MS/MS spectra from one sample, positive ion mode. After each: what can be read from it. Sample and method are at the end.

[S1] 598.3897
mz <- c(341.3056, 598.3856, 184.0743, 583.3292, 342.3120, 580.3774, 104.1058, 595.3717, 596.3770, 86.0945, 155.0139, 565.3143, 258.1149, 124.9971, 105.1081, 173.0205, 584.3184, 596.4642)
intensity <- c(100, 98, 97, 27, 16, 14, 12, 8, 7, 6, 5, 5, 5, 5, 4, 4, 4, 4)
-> Fragments are those of a lysophosphatidylcholine. Mass fits LPC 24:5, C32H56NO7P, as [M+H]+. tR 8.4 min.
Fragment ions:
m/z 184.0743 C12H10NO+
m/z 341.3056 C21H41O3+
m/z 580.3774 C32H55NO6P+ loss of H2O
m/z 598.3856 C32H57NO7P+ (precursor)

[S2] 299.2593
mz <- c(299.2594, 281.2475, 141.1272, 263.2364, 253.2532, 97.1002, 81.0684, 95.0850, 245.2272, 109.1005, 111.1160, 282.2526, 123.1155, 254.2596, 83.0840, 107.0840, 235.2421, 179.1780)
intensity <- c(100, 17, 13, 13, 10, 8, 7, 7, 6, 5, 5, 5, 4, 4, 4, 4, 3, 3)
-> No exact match. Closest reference: FA 18:2 ([M+H]+ 281.2475), shifted by +18.0106 (+H2O). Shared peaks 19, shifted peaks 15. That gives C18H35O3+. The link is tentative. tR 8.8 min.
Fragment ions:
m/z 95.0850 C7H11+
m/z 97.1002 C7H13+
m/z 109.1005 C8H13+
m/z 111.1160 C8H15+
m/z 141.1272 C9H17O+
m/z 245.2272 C18H29+ loss of 3 H2O
m/z 263.2364 C18H31O+ loss of 2 H2O
m/z 281.2475 C18H33O2+ loss of H2O
m/z 299.2594 C18H35O3+ (precursor)

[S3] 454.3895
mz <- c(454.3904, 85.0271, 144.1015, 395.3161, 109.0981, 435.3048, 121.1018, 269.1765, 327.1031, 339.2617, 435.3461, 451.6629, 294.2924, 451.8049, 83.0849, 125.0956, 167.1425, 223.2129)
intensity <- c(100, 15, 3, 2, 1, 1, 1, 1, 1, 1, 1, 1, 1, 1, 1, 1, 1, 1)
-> Level 3: CAR 20:1 | C27H51NO4 | [M+H]+. tR 9.1 min.
Fragment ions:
m/z 83.0849 C6H11+
m/z 121.1018 C9H13+
m/z 125.0956 C8H13O+
m/z 144.1015 C7H14NO2+
m/z 167.1425 C11H19O+
m/z 395.3161 C24H43O4+ loss of C3H9N
m/z 454.3904 C27H52NO4+ (precursor)

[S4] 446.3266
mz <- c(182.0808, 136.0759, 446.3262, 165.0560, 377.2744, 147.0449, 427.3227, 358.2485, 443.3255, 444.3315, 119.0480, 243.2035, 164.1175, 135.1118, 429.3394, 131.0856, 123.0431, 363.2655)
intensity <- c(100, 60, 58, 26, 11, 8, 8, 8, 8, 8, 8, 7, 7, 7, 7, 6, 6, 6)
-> Composition C27H44NO4+; not identified further. Likely class: Carboxylic acids and derivatives. tR 9.4 min.
Fragment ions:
m/z 119.0480 C8H7O+
m/z 123.0431 C7H7O2+
m/z 131.0856 C10H11+
m/z 136.0759 C8H10NO+
m/z 147.0449 C9H7O2+
m/z 182.0808 C9H12NO3+
m/z 363.2655 C26H35O+ loss of CH9NO3
m/z 446.3262 C27H44NO4+ (precursor)

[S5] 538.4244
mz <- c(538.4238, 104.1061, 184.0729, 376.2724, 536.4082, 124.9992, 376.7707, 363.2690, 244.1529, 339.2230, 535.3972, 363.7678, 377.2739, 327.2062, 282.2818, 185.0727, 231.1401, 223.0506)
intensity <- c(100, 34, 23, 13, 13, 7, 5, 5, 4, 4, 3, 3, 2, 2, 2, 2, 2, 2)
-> Ion C28H61NO6P+, likely [M+H]+ of C28H60NO6P; structure open. tR 9.7 min.
Fragment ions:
m/z 104.1061 C5H14NO+
m/z 124.9992 C2H6O4P+
m/z 184.0729 C5H15NO4P+
m/z 538.4238 C28H61NO6P+ (precursor)

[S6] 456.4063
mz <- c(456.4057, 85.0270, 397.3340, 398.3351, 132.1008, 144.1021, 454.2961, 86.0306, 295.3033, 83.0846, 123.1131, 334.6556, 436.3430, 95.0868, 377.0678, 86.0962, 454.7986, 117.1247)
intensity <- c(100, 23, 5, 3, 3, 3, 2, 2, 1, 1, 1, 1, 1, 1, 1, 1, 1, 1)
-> CAR 20:0, C27H53NO4, [M+H]+; acylcarnitine by its class-specific fragments. tR 9.8 min.
Fragment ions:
m/z 83.0846 C6H11+
m/z 132.1008 C6H14NO2+
m/z 144.1021 C7H14NO2+
m/z 456.4057 C27H54NO4+ (precursor)

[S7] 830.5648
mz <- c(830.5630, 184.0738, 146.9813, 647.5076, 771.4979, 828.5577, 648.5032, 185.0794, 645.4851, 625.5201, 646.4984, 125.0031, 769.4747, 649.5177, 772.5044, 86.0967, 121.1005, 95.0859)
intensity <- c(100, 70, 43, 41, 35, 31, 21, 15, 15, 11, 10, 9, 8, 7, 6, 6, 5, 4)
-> Composition C46H82NNaO8P+; not identified further. tR 10.1 min.
Fragment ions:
m/z 86.0967 C5H12N+
m/z 95.0859 C7H11+
m/z 121.1005 C9H13+
m/z 146.9813 C2H5NaO4P+
m/z 625.5201 C41H69O4+
m/z 830.5630 C46H82NNaO8P+ (precursor)

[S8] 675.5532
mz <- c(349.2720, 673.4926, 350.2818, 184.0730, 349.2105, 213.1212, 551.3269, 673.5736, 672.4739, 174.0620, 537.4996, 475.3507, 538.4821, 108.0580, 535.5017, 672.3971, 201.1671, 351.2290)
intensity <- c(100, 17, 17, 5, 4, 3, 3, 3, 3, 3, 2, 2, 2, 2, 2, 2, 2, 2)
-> Ion C40H76NaO6+, likely [2M+Na]+ of C20H38O3; structure open. This ion alone may not settle the call. tR 10.7 min.
Fragment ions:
m/z 350.2818 C22H38O3+•

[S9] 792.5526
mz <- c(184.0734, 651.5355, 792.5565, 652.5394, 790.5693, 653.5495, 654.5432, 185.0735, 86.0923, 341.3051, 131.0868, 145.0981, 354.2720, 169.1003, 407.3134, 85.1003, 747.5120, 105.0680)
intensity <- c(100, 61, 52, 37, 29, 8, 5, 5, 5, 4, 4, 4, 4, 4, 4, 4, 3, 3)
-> Composition C45H79NO8P+; not identified further. tR 10.8 min.
Fragment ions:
m/z 184.0734 C5H15NO4P+
m/z 341.3051 C21H41O3+
m/z 651.5355 C43H71O4+
m/z 653.5495 C43H73O4+
m/z 792.5565 C45H79NO8P+ (precursor)

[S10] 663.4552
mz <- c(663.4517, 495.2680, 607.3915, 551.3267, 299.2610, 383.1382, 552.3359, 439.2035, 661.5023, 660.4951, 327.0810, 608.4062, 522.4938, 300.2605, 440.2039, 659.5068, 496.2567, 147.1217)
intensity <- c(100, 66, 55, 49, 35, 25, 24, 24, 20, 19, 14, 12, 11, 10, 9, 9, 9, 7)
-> Composition C42H64O4P+; not identified further. Likely class: Organic phosphoric acids and derivatives. tR 11.5 min.
Chance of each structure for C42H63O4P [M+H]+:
15% Tris(2,4-di-tert-butylphenyl)phosphate, CC(C)(C)c1ccc(OP(=O)(Oc2ccc(C(C)(C)C)cc2C(C)(C)C)Oc2ccc(C(C)(C)C)cc2C(C)(C)C)c(C(C)(C)C)c1
85% something else
Fragment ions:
m/z 383.1382 C22H24O4P+
m/z 439.2035 C26H32O4P+
m/z 495.2680 C30H40O4P+
m/z 551.3267 C34H48O4P+
m/z 552.3359 C34H49O4P+•
m/z 607.3915 C38H56O4P+ loss of C4H8
m/z 663.4517 C42H64O4P+ (precursor)

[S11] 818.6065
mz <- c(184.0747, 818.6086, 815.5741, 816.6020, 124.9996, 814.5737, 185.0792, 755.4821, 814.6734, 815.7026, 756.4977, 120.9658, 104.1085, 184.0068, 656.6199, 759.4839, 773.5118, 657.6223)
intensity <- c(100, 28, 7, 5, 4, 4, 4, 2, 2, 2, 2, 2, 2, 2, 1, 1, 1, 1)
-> ether phosphatidylcholine; PC O-40:7; C48H84NO7P; [M+H]+. Sum composition; the individual chains are not resolved. tR 11.7 min.
Fragment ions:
m/z 124.9996 C2H6O4P+
m/z 184.0747 C12H10NO+
m/z 818.6086 C48H85NO7P+ (precursor)

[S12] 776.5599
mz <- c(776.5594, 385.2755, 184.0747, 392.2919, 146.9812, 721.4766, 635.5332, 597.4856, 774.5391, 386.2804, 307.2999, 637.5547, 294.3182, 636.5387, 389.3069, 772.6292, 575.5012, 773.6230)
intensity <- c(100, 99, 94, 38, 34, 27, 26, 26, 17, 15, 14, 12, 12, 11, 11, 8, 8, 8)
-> Composition C45H79NO7P+; not identified further. Likely class: Glycerophospholipids. tR 11.9 min.
Fragment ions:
m/z 184.0747 C12H10NO+
m/z 307.2999 C21H39O+
m/z 575.5012 C37H67O4+
m/z 637.5547 C43H73O3+
m/z 776.5594 C45H79NO7P+ (precursor)

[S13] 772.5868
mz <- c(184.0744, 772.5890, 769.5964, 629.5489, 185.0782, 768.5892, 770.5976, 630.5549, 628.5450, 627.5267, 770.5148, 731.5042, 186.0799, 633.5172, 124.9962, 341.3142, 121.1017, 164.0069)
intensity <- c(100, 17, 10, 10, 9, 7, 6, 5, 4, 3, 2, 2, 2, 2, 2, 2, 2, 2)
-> Composition C43H83NO8P+; not identified further. tR 12.7 min.
Fragment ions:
m/z 184.0744 C12H10NO+
m/z 629.5489 C41H73O4+
m/z 772.5890 C43H83NO8P+ (precursor)

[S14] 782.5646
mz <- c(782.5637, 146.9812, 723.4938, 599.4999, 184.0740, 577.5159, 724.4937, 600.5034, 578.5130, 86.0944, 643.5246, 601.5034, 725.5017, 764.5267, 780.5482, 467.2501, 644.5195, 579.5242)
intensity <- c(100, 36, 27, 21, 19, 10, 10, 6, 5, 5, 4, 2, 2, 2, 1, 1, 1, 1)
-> Lipid PC 34:1 (C42H82NO8P, [M+Na]+); chains and positions are not fixed. tR 14.6 min.
Fragment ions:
m/z 146.9812 C2H5NaO4P+
m/z 723.4938 C39H73NaO8P+ loss of C3H9N
m/z 782.5637 C42H82NNaO8P+ (precursor)

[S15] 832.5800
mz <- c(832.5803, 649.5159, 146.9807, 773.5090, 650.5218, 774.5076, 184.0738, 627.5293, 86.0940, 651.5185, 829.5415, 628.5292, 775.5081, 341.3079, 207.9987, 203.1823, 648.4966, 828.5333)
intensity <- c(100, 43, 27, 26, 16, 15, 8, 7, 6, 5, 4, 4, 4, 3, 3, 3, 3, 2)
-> Ion formula probably C46H84NNaO8P+. tR 14.7 min.
Fragment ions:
m/z 146.9807 C2H5NaO4P+
m/z 207.9987 C3H8NNaO6P+
m/z 773.5090 C43H75NaO8P+ loss of C3H9N
m/z 774.5076 C42H74NNaO8P+ loss of C4H10
m/z 832.5803 C46H84NNaO8P+ (precursor)

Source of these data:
Species: Mus musculus
Acquired on: maXis
Preparation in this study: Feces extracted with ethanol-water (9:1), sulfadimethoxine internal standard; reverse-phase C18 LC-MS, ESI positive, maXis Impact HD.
Antibiotics: none
Health: obese no IgA
Extract: ethanol-water (9:1)
Treatment: high-fat diet
Strain: C57Bl/6
Time: 11 months
Method: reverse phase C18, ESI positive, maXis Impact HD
Material: feces
Genotype: Iga knockout
Study: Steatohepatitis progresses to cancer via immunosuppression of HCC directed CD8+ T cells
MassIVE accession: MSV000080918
